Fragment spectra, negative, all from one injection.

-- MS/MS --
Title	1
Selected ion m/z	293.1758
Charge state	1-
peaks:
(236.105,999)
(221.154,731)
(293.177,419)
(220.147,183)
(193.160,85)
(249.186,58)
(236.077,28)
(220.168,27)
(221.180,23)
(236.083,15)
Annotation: Ion formula C17H25O4-; adduct and structure open. Estimated probability 1.00. tR 369 s. CE 25.
Assigned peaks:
- 193.160 C13H21O-
- 220.147 C14H20O2-•
- 221.154 C14H21O2- (loss of C3H4O2)
- 236.105 C13H16O4-•
- 249.186 C16H25O2- (loss of CO2)
- 293.177 precursor

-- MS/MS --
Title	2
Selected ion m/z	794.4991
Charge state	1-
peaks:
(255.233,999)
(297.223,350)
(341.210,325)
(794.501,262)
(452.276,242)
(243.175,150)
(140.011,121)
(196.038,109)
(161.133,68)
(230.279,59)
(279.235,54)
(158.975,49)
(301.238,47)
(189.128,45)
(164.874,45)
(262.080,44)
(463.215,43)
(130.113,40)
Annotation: [M-H]- of PE 38:6;O2, C43H74NO10P. Estimated probability 0.93. tR 368 s. CE 25.
Assigned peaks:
- 140.011 C2H7NO4P-
- 161.133 C12H17-
- 189.128 C13H17O-
- 196.038 C5H11NO5P-
- 243.175 C17H23O-
- 255.233 C16H31O2-
- 297.223 C21H29O-
- 301.238 C17H33O4-
- 341.210 C15H34O6P-
- 452.276 C25H40O7-•
- 794.501 precursor

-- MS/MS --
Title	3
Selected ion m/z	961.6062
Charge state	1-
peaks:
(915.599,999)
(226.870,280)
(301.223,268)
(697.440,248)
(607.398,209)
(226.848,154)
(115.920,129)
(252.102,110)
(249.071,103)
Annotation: Ion formula C57H85O12-; adduct and structure open. Likely class: Benzene and substituted derivatives. This ion alone may not settle the call. Estimated probability 0.91. tR 369 s. CE 25.
Assigned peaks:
- 607.398 C38H55O6-
- 915.599 C56H83O10- (loss of CH2O2)

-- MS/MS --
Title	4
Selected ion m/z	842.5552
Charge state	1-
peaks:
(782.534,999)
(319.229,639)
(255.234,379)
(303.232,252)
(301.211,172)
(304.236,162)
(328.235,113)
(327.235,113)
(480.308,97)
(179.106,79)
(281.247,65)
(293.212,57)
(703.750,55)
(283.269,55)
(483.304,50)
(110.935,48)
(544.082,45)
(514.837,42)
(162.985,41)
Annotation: [M+HCOO]- of PC 36:4;O, C44H80NO9P. Estimated probability 0.92. tR 369 s. CE 25.
Assigned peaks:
- 255.234 C16H31O2-
- 281.247 C18H33O2-
- 293.212 C18H29O3-
- 303.232 C20H31O2-
- 319.229 C20H31O3-
- 480.308 C23H47NO7P-
- 782.534 C43H77NO9P- (loss of C2H4O2)

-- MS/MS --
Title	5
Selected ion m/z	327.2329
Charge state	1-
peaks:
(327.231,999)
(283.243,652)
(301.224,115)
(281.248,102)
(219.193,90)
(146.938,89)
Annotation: Ion formula C22H31O2-; adduct and structure open. May be an in-source fragment. Estimated probability 0.97. tR 370 s. CE 25.
Assigned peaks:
- 283.243 C21H31- (loss of CO2)
- 327.231 precursor

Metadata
Instrument: Thermo Q Exactive Plus Orbitrap
Run details: method: negative mode, reversed phase C18; run type: pooled QC; chromatography: Reversed phase; ACQUITY UPLC CSH C18 (100 x 2.1mm,1.7um); material: Liver
Study: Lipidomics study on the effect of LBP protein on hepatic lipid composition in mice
